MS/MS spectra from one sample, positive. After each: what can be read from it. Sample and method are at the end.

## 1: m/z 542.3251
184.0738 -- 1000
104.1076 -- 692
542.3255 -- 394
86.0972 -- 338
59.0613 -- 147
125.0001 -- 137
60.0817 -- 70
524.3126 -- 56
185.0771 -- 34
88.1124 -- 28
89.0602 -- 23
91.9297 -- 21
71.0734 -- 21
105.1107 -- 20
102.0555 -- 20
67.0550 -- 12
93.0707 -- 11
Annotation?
LPC 20:5, C28H48NO7P, [M+H]+; lysophosphatidylcholine by its class-specific fragments. Retention 163 s.

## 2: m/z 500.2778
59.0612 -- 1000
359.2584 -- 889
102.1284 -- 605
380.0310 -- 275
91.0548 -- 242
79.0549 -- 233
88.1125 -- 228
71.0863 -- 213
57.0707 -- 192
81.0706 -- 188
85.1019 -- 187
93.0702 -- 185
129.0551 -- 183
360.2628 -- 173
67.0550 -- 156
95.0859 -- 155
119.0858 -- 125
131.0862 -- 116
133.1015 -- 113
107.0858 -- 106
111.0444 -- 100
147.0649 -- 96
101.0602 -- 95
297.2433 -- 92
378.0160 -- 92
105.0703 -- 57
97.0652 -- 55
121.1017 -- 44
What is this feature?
lysophosphatidylethanolamine; LPE 20:5; C25H42NO7P; [M+H]+. Retention 158 s.

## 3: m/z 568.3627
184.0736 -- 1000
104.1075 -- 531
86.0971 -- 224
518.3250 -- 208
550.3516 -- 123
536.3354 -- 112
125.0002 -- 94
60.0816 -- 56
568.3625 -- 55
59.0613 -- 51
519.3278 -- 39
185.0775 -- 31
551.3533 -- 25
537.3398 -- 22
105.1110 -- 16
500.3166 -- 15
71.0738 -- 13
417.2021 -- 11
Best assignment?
Ion C27H55NO9P+, likely [M+H]+ of C27H54NO9P; structure open. Class: Glycerophospholipids. Confidence 0.99. Retention 116 s.
Ranked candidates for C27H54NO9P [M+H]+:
- COC(=O)CCCCCCCCCCCCCCCCC(=O)OCC(O)COP(=O)([O-])OCC[N+](C)(C)C (in silico) 0.14
- other 0.86

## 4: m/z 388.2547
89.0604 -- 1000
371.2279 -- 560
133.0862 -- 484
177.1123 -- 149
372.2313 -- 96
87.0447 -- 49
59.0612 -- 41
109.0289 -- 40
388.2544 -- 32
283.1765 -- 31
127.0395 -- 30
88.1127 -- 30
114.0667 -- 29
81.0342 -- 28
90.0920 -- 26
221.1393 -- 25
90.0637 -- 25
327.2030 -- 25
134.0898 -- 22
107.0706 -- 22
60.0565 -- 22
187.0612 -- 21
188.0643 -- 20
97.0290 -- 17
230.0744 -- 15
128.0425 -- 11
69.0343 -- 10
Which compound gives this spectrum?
Peaks explained: 371.2279 C16H35O9+, 89.0604 C4H9O2+. Best structure, with high confidence: Octaethylene glycol, OCCOCCOCCOCCOCCOCCOCCOCCO (C16H34O9, [M+NH4]+). Class: Organooxygen compounds. Confidence 0.90. Retention 103 s.
Ranked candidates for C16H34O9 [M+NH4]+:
- Octaethylene glycol, OCCOCCOCCOCCOCCOCCOCCOCCO 0.90
- other 0.10

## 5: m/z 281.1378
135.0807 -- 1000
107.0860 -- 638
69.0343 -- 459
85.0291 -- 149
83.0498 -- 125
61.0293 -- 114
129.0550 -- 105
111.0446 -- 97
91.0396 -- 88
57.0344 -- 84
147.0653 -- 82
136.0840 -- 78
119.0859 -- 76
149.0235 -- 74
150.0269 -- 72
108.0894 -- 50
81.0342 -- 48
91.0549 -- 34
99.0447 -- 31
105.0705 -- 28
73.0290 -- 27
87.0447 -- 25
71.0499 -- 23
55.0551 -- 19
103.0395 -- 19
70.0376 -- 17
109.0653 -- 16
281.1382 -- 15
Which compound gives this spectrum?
The ion is C15H21O5+. Confidence 1.00. Retention 132 s.
Ranked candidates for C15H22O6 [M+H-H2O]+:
- Cc1ccc(C2OC(CO)C(O)C(C(O)CO)O2)cc1C 0.27
- Cc1ccc(C2OCC(O)C(C(O)C(O)CO)O2)cc1C 0.09
- Cc1ccc(C2OCC(O)C(C(O)C(O)CO)O2)c(C)c1 0.07
- other 0.57

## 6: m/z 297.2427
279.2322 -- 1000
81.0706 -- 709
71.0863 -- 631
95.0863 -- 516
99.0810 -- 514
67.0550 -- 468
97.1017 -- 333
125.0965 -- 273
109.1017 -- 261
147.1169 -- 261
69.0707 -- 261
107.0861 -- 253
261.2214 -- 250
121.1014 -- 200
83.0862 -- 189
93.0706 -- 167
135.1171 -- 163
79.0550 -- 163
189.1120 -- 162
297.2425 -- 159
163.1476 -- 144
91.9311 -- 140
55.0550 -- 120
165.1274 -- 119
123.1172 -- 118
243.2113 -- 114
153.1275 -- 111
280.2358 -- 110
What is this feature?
The ion is C18H33O3+. Confidence 1.00. Retention 159 s.

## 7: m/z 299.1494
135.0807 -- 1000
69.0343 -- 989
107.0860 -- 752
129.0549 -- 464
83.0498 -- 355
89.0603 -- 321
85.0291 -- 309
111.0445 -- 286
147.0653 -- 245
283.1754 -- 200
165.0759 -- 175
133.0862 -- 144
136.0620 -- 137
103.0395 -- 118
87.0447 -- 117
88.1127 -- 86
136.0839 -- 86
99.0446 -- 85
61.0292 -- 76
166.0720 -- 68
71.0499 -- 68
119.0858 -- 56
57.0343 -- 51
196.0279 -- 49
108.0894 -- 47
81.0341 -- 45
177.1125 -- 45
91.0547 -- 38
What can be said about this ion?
Ion C15H23O6+, likely [M+H]+ of C15H22O6; structure open. Confidence 0.97. Retention 100 s.
Ranked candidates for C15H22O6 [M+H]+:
- Cc1ccc(C2OCC(O)C(C(O)C(O)CO)O2)cc1C 0.14
- Cc1ccc(C2OC(CO)C(O)C(C(O)CO)O2)cc1C 0.11
- Cc1ccc(C2OCC(O)C(C(O)C(O)CO)O2)c(C)c1 0.05
- other 0.70

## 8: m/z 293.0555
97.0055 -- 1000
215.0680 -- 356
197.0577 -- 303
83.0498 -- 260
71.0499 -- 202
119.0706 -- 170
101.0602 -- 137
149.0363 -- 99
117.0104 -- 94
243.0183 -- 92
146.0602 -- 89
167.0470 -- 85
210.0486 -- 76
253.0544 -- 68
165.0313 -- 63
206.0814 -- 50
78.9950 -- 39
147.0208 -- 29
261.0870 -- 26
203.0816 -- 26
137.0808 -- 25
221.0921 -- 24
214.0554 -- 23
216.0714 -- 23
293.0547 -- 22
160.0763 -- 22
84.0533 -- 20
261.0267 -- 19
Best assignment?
Peaks explained: 197.0577 C6H14O5P+, 97.0055 CH6O3P+. Ion C7H19O8P2+, likely [M+H]+ of C7H18O8P2; structure open. Class: Organic phosphonic acids and derivatives. Confidence 0.95. Retention 99 s.
Ranked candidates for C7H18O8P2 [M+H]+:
- CP(=O)(O)OCC(CO)(CO)COP(C)(=O)O 0.46
- other 0.54

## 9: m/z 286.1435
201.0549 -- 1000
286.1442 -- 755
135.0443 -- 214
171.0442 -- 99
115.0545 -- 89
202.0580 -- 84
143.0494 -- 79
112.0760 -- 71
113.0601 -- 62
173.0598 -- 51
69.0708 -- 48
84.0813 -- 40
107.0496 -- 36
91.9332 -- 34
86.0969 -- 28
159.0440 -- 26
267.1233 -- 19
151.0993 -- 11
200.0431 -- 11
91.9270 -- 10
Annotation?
Fragment formulas: 201.0549 C12H9O3+, 171.0442 C11H7O2+, 135.0443 C8H7O2+. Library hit: Piperine; C17H19NO3; [M+H]+; O=C(C=CC=Cc1ccc2c(c1)OCO2)N1CCCCC1. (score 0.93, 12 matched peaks). Retention 131 s.

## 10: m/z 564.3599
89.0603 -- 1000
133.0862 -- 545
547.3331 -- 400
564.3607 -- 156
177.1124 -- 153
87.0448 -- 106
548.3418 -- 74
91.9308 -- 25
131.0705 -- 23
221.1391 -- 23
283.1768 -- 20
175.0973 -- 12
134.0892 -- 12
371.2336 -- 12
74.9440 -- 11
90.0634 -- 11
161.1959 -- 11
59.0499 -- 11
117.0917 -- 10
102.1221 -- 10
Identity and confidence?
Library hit: dodecaethylene glycol; C24H50O13; [M+NH4]+; OCCOCCOCCOCCOCCOCCOCCOCCOCCOCCOCCOCCO. (Organic oxygen compounds / Organooxygen compounds). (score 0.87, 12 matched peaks). Retention 101 s.

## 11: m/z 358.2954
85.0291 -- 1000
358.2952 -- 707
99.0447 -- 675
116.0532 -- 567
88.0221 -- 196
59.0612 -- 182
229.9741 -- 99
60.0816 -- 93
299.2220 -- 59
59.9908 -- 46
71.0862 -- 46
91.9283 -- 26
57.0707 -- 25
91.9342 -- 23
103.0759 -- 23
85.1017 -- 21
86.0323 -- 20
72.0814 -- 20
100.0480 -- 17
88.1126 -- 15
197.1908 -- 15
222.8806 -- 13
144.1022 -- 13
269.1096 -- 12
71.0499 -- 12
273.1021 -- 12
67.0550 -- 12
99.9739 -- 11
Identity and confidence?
Main product ions: 99.0447 C5H7O2+, 85.0291 C4H5O2+, 60.0816 C3H10N+. [M+H]+ of CAR 13:0, C20H39NO4 (rule-based lipid annotation). Retention 149 s.

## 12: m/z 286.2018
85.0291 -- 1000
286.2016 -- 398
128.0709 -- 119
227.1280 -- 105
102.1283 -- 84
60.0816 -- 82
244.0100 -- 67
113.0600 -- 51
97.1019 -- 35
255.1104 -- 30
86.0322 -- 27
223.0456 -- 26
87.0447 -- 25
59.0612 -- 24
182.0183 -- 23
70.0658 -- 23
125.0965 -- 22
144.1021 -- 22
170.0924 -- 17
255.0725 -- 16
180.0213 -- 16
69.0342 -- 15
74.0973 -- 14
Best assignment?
CAR 8:1, C15H27NO4, [M+H]+; acylcarnitine by its class-specific fragments. Double-bond position and branching are not determined. Retention 102 s.

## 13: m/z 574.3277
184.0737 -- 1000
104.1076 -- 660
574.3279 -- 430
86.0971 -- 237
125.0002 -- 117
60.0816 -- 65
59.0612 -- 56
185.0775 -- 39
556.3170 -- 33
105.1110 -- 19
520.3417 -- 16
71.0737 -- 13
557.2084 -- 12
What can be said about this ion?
The ion is C26H54ClNO8P+. Class: Glycerophospholipids. Confidence 0.90. Retention 148 s.
Ranked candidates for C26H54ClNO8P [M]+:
- CCCCCCCCC(O)C(Cl)CCCCCCCC(=O)OC(CO)CO[P+]([O-])(O)OCC[N+](C)(C)C 0.14
- other 0.86

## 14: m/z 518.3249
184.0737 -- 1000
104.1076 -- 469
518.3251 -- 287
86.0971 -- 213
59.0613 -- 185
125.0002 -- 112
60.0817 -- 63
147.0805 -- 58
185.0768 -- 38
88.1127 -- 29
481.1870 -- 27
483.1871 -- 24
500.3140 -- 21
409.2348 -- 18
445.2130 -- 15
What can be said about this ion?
[M+H]+ of LPC 18:3, C26H48NO7P (rule-based lipid annotation). Retention 168 s.

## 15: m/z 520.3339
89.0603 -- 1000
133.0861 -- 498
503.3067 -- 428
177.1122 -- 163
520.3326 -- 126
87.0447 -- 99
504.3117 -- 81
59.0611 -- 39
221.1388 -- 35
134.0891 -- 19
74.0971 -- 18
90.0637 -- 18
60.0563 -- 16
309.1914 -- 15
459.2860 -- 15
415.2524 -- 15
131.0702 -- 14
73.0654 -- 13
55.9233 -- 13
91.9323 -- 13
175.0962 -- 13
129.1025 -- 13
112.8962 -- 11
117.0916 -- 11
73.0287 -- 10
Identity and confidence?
C22H46O12, seen as [M+NH4]+. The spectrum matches undecaethylene glycol, C(O)COCCOCCOCCOCCOCCOCCOCCOCCOCCOCCO (MSI level 2). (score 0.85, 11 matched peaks). Retention 99 s.

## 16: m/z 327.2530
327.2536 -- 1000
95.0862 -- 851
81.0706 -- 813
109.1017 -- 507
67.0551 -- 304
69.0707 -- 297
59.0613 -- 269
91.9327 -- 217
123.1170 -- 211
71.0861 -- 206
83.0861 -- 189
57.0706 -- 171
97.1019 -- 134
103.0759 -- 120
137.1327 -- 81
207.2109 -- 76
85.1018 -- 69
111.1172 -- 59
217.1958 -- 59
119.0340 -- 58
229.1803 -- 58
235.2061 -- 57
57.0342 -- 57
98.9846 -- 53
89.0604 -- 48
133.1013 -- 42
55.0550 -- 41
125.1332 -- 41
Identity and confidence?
Ion C19H35O4+, likely [M+H]+ of C19H34O4; structure open. Confidence 0.90. Retention 168 s.

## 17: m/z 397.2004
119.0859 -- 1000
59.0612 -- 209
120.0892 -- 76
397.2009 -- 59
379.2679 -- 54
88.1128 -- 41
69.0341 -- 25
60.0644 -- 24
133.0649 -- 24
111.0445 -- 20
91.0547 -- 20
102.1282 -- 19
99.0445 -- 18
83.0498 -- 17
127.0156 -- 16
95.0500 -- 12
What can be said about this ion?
The ion is C24H29O5+. Confidence 0.96. Retention 121 s.
Ranked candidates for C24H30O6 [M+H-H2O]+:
- Dimethyldibenzylidene sorbitol, Cc1ccc(C2OC3COC(c4ccc(C)c(C)c4)OC3C(C(O)CO)O2)cc1C 0.21
- Cc1ccc(C)c(C2OC3COC(c4cc(C)ccc4C)OC3C(C(O)CO)O2)c1 0.07
- other 0.72

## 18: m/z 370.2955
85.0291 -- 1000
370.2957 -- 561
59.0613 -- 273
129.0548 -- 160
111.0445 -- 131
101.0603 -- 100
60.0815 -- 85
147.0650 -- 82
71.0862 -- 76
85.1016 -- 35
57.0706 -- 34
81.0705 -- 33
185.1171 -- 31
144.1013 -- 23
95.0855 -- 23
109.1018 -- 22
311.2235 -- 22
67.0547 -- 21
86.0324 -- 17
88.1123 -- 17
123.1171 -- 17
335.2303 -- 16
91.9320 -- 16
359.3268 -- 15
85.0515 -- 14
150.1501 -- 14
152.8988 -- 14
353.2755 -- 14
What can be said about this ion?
acylcarnitine; CAR 14:1; C21H39NO4; [M+H]+. Retention 155 s.

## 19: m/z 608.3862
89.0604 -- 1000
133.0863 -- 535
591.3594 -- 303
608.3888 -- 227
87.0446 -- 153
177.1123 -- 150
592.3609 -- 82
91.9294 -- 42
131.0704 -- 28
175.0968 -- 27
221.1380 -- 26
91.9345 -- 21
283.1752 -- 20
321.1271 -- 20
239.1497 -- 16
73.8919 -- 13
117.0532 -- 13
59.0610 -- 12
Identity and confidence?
[M+NH4]+ of C26H54O14. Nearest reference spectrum HO-PEG13-OH, OCCOCCOCCOCCOCCOCCOCCOCCOCCOCCOCCOCCOCCO; the fit is partial, so an isomer is as likely. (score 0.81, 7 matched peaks). Retention 101 s.

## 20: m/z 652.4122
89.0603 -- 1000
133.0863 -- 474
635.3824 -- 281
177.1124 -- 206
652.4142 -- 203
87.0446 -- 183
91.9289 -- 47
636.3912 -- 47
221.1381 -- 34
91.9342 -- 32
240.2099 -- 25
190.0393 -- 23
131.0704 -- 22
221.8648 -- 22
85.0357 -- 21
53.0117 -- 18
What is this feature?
Fragment formulas: 177.1124 C8H17O4+, 133.0863 C6H13O3+, 89.0603 C4H9O2+. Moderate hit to HO-PEG14-OH, OCCOCCOCCOCCOCCOCCOCCOCCOCCOCCOCCOCCOCCOCCO; C28H58O15 as [M+NH4]+. The formula is firmer than the structure. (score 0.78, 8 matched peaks). Retention 102 s.

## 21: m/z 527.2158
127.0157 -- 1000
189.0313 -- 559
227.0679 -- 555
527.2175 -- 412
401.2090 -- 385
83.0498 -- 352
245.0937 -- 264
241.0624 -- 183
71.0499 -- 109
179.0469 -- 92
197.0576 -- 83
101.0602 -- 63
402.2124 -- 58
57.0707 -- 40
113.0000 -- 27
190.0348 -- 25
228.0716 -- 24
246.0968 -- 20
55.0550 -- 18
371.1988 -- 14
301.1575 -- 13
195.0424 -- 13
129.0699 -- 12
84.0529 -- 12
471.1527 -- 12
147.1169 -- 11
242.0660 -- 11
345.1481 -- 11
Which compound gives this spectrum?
Fragments: 401.2090 C20H34O6P+, 227.0679 C7H16O6P+, 189.0313 C7H10O4P+, 127.0157 C2H8O4P+. Ion C22H41O10P2+, likely [M+H]+ of C22H40O10P2; structure open. Confidence 0.91. Retention 126 s.
Ranked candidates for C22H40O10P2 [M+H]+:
- COP(=O)(OC)OCC(CO)(CO)COP(=O)(OC)Oc1ccc(C(C)(C)C)cc1C(C)(C)C (in silico) 0.13
- COP(=O)(OC)OCC(CO)(CO)COP(=O)(OC)Oc1c(C(C)(C)C)cccc1C(C)(C)C (in silico) 0.04
- other 0.83

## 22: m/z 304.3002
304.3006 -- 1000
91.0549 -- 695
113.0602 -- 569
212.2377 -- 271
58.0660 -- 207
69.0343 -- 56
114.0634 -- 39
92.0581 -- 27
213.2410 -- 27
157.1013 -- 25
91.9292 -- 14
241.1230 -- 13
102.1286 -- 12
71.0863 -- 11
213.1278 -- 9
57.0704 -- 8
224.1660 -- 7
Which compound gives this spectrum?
[M]+ of C21H38N: Benzododecinium, CCCCCCCCCCCC[N+](C)(C)Cc1ccccc1, or an isomer much like it. Class: Benzene and substituted derivatives. Confidence 0.99. Retention 154 s.
Ranked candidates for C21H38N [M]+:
- Benzododecinium, CCCCCCCCCCCC[N+](C)(C)Cc1ccccc1 0.99
- other 0.01

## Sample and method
Organism or sample type: Homo sapiens
Acquired on: Q-Exactive
Preparation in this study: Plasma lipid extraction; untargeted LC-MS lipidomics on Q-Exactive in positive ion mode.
Method: positive mode LC-MS, Q-Exactive
Material: plasma
Clinical group: normal control
Title: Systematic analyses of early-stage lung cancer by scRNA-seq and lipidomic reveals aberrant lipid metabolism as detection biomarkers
